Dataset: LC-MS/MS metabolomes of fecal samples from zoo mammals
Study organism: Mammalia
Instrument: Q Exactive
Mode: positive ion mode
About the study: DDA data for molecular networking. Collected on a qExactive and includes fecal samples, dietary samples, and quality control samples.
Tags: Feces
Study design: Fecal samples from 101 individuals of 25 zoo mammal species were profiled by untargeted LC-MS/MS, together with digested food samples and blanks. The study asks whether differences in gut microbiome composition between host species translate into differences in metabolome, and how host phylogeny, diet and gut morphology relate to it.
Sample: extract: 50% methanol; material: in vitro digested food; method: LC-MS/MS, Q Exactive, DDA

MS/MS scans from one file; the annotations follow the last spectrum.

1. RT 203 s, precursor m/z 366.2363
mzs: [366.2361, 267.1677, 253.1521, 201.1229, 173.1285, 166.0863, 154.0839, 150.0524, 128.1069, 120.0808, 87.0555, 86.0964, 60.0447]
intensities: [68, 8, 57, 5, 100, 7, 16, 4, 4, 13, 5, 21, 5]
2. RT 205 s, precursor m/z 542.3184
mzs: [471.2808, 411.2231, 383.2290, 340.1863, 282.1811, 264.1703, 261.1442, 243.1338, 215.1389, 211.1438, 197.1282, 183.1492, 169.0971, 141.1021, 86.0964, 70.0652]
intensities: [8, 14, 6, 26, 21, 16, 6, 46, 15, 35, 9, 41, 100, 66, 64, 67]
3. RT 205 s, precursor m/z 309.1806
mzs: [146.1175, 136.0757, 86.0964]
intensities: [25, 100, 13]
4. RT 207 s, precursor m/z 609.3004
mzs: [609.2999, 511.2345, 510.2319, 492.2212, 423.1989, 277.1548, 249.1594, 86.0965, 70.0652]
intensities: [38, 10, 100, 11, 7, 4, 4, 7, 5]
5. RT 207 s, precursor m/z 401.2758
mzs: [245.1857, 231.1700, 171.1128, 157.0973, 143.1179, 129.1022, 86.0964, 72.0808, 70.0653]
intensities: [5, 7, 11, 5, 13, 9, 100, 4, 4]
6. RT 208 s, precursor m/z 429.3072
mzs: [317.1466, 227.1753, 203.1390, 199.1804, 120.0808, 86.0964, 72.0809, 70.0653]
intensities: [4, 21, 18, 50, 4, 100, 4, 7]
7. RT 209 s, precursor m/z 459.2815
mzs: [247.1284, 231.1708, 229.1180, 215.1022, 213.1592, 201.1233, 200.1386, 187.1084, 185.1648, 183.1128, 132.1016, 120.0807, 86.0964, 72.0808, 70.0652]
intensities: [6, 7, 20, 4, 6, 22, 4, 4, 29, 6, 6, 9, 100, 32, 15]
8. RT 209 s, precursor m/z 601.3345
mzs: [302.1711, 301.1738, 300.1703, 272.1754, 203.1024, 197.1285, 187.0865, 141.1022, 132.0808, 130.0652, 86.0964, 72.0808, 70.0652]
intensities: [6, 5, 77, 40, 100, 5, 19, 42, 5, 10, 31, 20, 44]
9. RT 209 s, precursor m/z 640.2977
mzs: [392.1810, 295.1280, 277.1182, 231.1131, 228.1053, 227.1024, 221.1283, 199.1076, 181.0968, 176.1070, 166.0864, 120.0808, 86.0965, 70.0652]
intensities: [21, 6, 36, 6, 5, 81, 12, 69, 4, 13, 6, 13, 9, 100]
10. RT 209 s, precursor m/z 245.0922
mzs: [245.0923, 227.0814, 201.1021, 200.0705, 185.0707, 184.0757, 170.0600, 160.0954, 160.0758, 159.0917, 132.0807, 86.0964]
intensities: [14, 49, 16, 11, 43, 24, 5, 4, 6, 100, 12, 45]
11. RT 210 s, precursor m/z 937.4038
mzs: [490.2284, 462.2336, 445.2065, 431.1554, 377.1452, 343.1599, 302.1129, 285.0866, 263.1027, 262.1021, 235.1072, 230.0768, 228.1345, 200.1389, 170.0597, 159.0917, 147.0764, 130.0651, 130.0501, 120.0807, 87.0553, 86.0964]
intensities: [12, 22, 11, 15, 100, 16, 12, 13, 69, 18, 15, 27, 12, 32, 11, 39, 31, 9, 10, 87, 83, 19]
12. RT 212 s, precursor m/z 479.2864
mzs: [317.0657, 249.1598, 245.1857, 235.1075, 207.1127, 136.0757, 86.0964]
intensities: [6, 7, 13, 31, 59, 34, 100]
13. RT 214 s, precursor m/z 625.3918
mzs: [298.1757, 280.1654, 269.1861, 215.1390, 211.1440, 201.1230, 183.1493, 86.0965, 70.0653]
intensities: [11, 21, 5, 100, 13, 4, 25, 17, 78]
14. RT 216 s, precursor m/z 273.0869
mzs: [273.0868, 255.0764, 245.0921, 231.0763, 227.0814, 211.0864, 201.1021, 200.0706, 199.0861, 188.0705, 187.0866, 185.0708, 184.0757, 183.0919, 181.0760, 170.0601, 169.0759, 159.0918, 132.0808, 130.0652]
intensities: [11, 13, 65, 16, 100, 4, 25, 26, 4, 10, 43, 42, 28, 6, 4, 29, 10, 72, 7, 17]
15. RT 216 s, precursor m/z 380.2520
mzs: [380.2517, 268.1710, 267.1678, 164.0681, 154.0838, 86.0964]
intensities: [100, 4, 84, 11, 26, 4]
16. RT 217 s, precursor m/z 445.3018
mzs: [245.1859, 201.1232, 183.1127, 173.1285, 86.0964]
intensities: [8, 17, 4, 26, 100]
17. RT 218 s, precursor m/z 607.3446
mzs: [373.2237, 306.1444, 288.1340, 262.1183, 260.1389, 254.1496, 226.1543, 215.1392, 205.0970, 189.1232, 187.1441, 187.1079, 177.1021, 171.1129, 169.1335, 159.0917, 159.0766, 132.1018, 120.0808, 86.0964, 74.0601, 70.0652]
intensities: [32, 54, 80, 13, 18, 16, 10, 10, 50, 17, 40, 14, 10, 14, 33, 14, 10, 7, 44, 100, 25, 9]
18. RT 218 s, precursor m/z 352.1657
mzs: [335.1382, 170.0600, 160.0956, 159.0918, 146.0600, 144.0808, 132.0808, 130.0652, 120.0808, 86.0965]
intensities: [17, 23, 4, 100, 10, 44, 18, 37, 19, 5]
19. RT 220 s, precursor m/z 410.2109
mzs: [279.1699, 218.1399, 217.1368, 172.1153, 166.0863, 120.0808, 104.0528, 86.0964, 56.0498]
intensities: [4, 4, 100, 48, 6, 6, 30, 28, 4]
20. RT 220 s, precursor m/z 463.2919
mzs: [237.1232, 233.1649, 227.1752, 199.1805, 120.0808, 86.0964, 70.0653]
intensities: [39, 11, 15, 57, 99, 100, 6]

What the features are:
1 (366.2363): Likely formula C17H33N3O4 ([M+Na]+, ion C17H33N3NaO4+).
Annotated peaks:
366.2361 C17H33N3NaO4+ precursor
267.1677 C12H24N2NaO3+ (loss of C5H9NO)
253.1521 C11H22N2NaO3+ (loss of C6H11NO)
201.1229 C9H17N2O3+ (loss of C8H16NNaO)
173.1285 C8H17N2O2+ (loss of C9H16NNaO2)
166.0863 C9H12NO2+
154.0839 C6H13NNaO2+
150.0524 C6H9NNaO2+
128.1069 C7H14NO+
120.0808 C8H10N+
87.0555 C3H7N2O+
86.0964 C5H12N+
60.0447 C2H6NO+
2 (542.3184): Likely formula C25H43N5O8 ([M+H]+, ion C25H44N5O8+).
Possible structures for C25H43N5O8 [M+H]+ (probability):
CC(C)CC(NC(=O)C(CCC(=O)O)NC(=O)C(CC(C)C)NC(=O)C1CCCN1C(=O)C(C)N)C(=O)O (in silico) 0.07
CCC(C)C(NC(=O)C(CCC(=O)O)NC(=O)C(CC(C)C)NC(=O)C1CCCN1C(=O)C(C)N)C(=O)O (in silico) 0.03
other 0.90
Annotated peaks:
471.2808 C22H39N4O7+ (loss of C3H5NO)
411.2231 C19H31N4O6+ (loss of C6H13NO2)
383.2290 C18H31N4O5+ (loss of C7H13NO3)
340.1863 C16H26N3O5+
282.1811 C14H24N3O3+
264.1703 C14H22N3O2+
261.1442 C11H21N2O5+
243.1338 C11H19N2O4+
215.1389 C10H19N2O3+
211.1438 C11H19N2O2+
197.1282 C10H17N2O2+
183.1492 C10H19N2O+
169.0971 C8H13N2O2+
141.1021 C7H13N2O+
86.0964 C5H12N+
70.0652 C4H8N+
3 (309.1806): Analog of H-Tyr-Leu-OH (CC(C)CC(NC(=O)C(N)Cc1ccc(O)cc1)C(=O)O); mass difference +14.0157, +CH2. Likely C16H24N2O4, observed as [M+H]+. Reads as one more CH2 (methylated form or homolog).
Annotated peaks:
146.1175 C7H16NO2+ (loss of C9H9NO2)
136.0757 C8H10NO+ (loss of C8H15NO3)
86.0964 C5H12N+
4 (609.3004): Likely formula C29H42N6O7 ([M+Na]+, ion C29H42N6NaO7+).
Annotated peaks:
609.2999 C29H42N6NaO7+ precursor
510.2319 C24H33N5NaO6+ (loss of C5H9NO)
492.2212 C24H31N5NaO5+ (loss of C5H11NO2)
277.1548 C15H21N2O3+
249.1594 C14H21N2O2+
86.0965 C5H12N+
70.0652 C4H8N+
5 (401.2758): Likely formula C19H36N4O5 ([M+H]+, ion C19H37N4O5+). Class: Polypeptides. (p = 0.96).
Annotated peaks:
245.1857 C12H25N2O3+ (loss of C7H12N2O2)
231.1700 C11H23N2O3+ (loss of C8H14N2O2)
171.1128 C8H15N2O2+
157.0973 C7H13N2O2+
143.1179 C7H15N2O+
129.1022 C6H13N2O+
86.0964 C5H12N+
72.0808 C4H10N+
70.0653 C4H8N+
6 (429.3072): Likely formula C21H40N4O5 ([M+H]+, ion C21H41N4O5+). (p = 0.97).
Annotated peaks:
227.1753 C12H23N2O2+
203.1390 C9H19N2O3+
199.1804 C11H23N2O+
120.0808 C8H10N+
86.0964 C5H12N+
72.0809 C4H10N+
70.0653 C4H8N+
7 (459.2815): The ion is C21H39N4O7+. (p = 1.00).
Annotated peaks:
247.1284 C10H19N2O5+
231.1708 C11H23N2O3+
229.1180 C10H17N2O4+
215.1022 C9H15N2O4+
213.1592 C11H21N2O2+
201.1233 C9H17N2O3+
200.1386 C9H18N3O2+
187.1084 C8H15N2O3+
185.1648 C10H21N2O+
183.1128 C9H15N2O2+
132.1016 C6H14NO2+
120.0807 C8H10N+
86.0964 C5H12N+
72.0808 C4H10N+
70.0652 C4H8N+
8 (601.3345): The ion is C30H45N6O7+. (p = 1.00).
Annotated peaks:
302.1711 C13H24N3O5+
300.1703 C17H22N3O2+
272.1754 C16H22N3O+
203.1024 C8H15N2O4+
197.1285 C10H17N2O2+
187.0865 C11H11N2O+
141.1022 C7H13N2O+
132.0808 C9H10N+
130.0652 C9H8N+
86.0964 C5H12N+
72.0808 C4H10N+
70.0652 C4H8N+
9 (640.2977): Likely formula C32H41N5O9 ([M+H]+, ion C32H42N5O9+). (p = 0.99).
Possible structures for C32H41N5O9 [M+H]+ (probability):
CC(O)C(N)C(=O)NC(Cc1ccccc1)C(=O)N1CCCC1C(=O)NC(CCC(=O)O)C(=O)NC(Cc1ccccc1)C(=O)O (in silico) 0.20
CC(O)C(NC(=O)C(N)Cc1ccccc1)C(=O)N1CCCC1C(=O)NC(CCC(=O)O)C(=O)NC(Cc1ccccc1)C(=O)O (in silico) 0.05
other 0.75
Annotated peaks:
392.1810 C19H26N3O6+
295.1280 C14H19N2O5+
277.1182 C14H17N2O4+
231.1131 C13H15N2O2+
227.1024 C10H15N2O4+
221.1283 C12H17N2O2+
199.1076 C9H15N2O3+
181.0968 C9H13N2O2+
176.1070 C11H14NO+
166.0864 C9H12NO2+
120.0808 C8H10N+
86.0965 C5H12N+
70.0652 C4H8N+
10 (245.0922): The ion is C13H13N2O3+.
Annotated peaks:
245.0923 C13H13N2O3+ precursor
227.0814 C13H11N2O2+ (loss of H2O)
201.1021 C12H13N2O+ (loss of CO2)
200.0705 C12H10NO2+ (loss of CH3NO)
185.0707 C11H9N2O+ (loss of C2H4O2)
184.0757 C12H10NO+ (loss of CH3NO2)
170.0600 C11H8NO+ (loss of C2H5NO2)
160.0758 C10H10NO+ (loss of C3H3NO2)
159.0917 C10H11N2+ (loss of C3H2O3)
132.0807 C9H10N+ (loss of C4H3NO3)
11 (937.4038): Likely formula C43H56N10O14 ([M+H]+, ion C43H57N10O14+). Class: Polypeptides.
Annotated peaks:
343.1599 C13H27O10+
302.1129 C15H16N3O4+
285.0866 C15H13N2O4+
263.1027 C13H15N2O4+
262.1021 C7H14N6O5+•
235.1072 C12H15N2O3+
230.0768 C8H12N3O5+
228.1345 C10H18N3O3+
200.1389 C9H18N3O2+
170.0597 C11H8NO+
159.0917 C10H11N2+
147.0764 C5H11N2O3+
130.0651 C9H8N+
130.0501 C5H8NO3+
120.0807 C8H10N+
87.0553 C3H7N2O+
86.0964 C5H12N+
12 (479.2864): Likely formula C24H38N4O6 ([M+H]+, ion C24H39N4O6+).
Annotated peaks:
249.1598 C14H21N2O2+
245.1857 C12H25N2O3+
235.1075 C12H15N2O3+
207.1127 C11H15N2O2+
136.0757 C8H10NO+
86.0964 C5H12N+
13 (625.3918): Likely formula C30H52N6O8 ([M+H]+, ion C30H53N6O8+).
Annotated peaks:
298.1757 C14H24N3O4+
280.1654 C14H22N3O3+
269.1861 C14H25N2O3+
215.1390 C10H19N2O3+
211.1440 C11H19N2O2+
201.1230 C9H17N2O3+
183.1493 C10H19N2O+
86.0965 C5H12N+
70.0653 C4H8N+
14 (273.0869): The ion is C14H13N2O4+. Class: Carboxylic acids and derivatives. (p = 0.96).
Annotated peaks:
273.0868 C14H13N2O4+ precursor
255.0764 C14H11N2O3+ (loss of H2O)
245.0921 C13H13N2O3+ (loss of CO)
231.0763 C12H11N2O3+ (loss of C2H2O)
227.0814 C13H11N2O2+ (loss of CH2O2)
211.0864 C13H11N2O+ (loss of CH2O3)
201.1021 C12H13N2O+ (loss of C2O3)
200.0706 C12H10NO2+ (loss of C2H3NO2)
199.0861 C12H11N2O+ (loss of C2H2O3)
188.0705 C11H10NO2+ (loss of C3H3NO2)
187.0866 C11H11N2O+ (loss of C3H2O3)
185.0708 C11H9N2O+ (loss of C3H4O3)
184.0757 C12H10NO+ (loss of C2H3NO3)
183.0919 C12H11N2+ (loss of C2H2O4)
181.0760 C12H9N2+ (loss of C2H4O4)
170.0601 C11H8NO+ (loss of C3H5NO3)
169.0759 C11H9N2+ (loss of C3H4O4)
159.0918 C10H11N2+ (loss of C4H2O4)
132.0808 C9H10N+ (loss of C5H3NO4)
130.0652 C9H8N+ (loss of C5H5NO4)
15 (380.2520): Likely formula C18H35N3O4 ([M+Na]+, ion C18H35N3NaO4+). (p = 0.99).
Possible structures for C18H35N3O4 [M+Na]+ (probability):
Leu-Ile-Ile, CCC(C)C(NC(=O)C(NC(=O)C(N)CC(C)C)C(C)CC)C(=O)O 0.04
Leu-Leu-Ile, CCC(C)C(NC(=O)C(CC(C)C)NC(=O)C(N)CC(C)C)C(=O)O 0.04
Leu-leu-leu, CC(C)CC(N)C(=O)NC(CC(C)C)C(=O)NC(CC(C)C)C(=O)O 0.04
Ile-Leu-Ile, CCC(C)C(N)C(=O)NC(CC(C)C)C(=O)NC(C(=O)O)C(C)CC 0.03
other 0.85
Annotated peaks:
380.2517 C18H35N3NaO4+ precursor
267.1678 C12H24N2NaO3+ (loss of C6H11NO)
164.0681 C7H11NNaO2+
154.0838 C6H13NNaO2+
86.0964 C5H12N+
16 (445.3018): Likely formula C21H40N4O6 ([M+H]+, ion C21H41N4O6+). (p = 0.98).
Annotated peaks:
245.1859 C12H25N2O3+
201.1232 C9H17N2O3+
183.1127 C9H15N2O2+
173.1285 C8H17N2O2+
86.0964 C5H12N+
17 (607.3446): Likely formula C29H46N6O8 ([M+H]+, ion C29H47N6O8+). (p = 0.99).
Annotated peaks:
373.2237 C20H29N4O3+
306.1444 C15H20N3O4+
288.1340 C15H18N3O3+
262.1183 C13H16N3O3+
260.1389 C14H18N3O2+
254.1496 C12H20N3O3+
226.1543 C11H20N3O2+
215.1392 C10H19N2O3+
205.0970 C11H13N2O2+
189.1232 C8H17N2O3+
187.1441 C9H19N2O2+
187.1079 C8H15N2O3+
177.1021 C10H13N2O+
171.1129 C8H15N2O2+
169.1335 C9H17N2O+
159.0917 C10H11N2+
159.0766 C6H11N2O3+
132.1018 C6H14NO2+
120.0808 C8H10N+
86.0964 C5H12N+
74.0601 C3H8NO+
70.0652 C4H8N+
18 (352.1657): [M+H]+, C20H21N3O3, NC(Cc1c[nH]c2ccccc12)C(=O)NC(Cc1ccccc1)C(=O)O, Trp-Phe [level 2].
Annotated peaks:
335.1382 C20H19N2O3+ (loss of NH3)
170.0600 C11H8NO+ (loss of C9H14N2O2)
159.0918 C10H11N2+ tryptophan immonium
146.0600 C9H8NO+
144.0808 C10H10N+
132.0808 C9H10N+ (*Cc1c[nH]c2ccccc12)
130.0652 C9H8N+ indolylmethyl (quinolinium)
120.0808 C8H10N+ phenylalanine immonium
19 (410.2109): Likely formula C20H31N3O4S ([M+H]+, ion C20H32N3O4S+). (p = 0.99).
Possible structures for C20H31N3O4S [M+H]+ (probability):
Met-Ile-Phe, CCC(C)C(NC(=O)C(N)CCSC)C(=O)NC(Cc1ccccc1)C(=O)O 0.45
Met-Leu-Phe acetate salt, CSCCC(N)C(=O)NC(CC(C)C)C(=O)NC(Cc1ccccc1)C(=O)O 0.20
other 0.35
Annotated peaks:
279.1699 C15H23N2O3+ (loss of C5H9NOS)
217.1368 C10H21N2OS+ (loss of C10H11NO3)
172.1153 C9H18NS+
166.0863 C9H12NO2+
120.0808 C8H10N+
104.0528 C4H10NS+
86.0964 C5H12N+
56.0498 C3H6N+
20 (463.2919): The ion is C24H39N4O5+.
Annotated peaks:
237.1232 C12H17N2O3+
233.1649 C14H21N2O+
227.1752 C12H23N2O2+
199.1805 C11H23N2O+
120.0808 C8H10N+
86.0964 C5H12N+
70.0653 C4H8N+
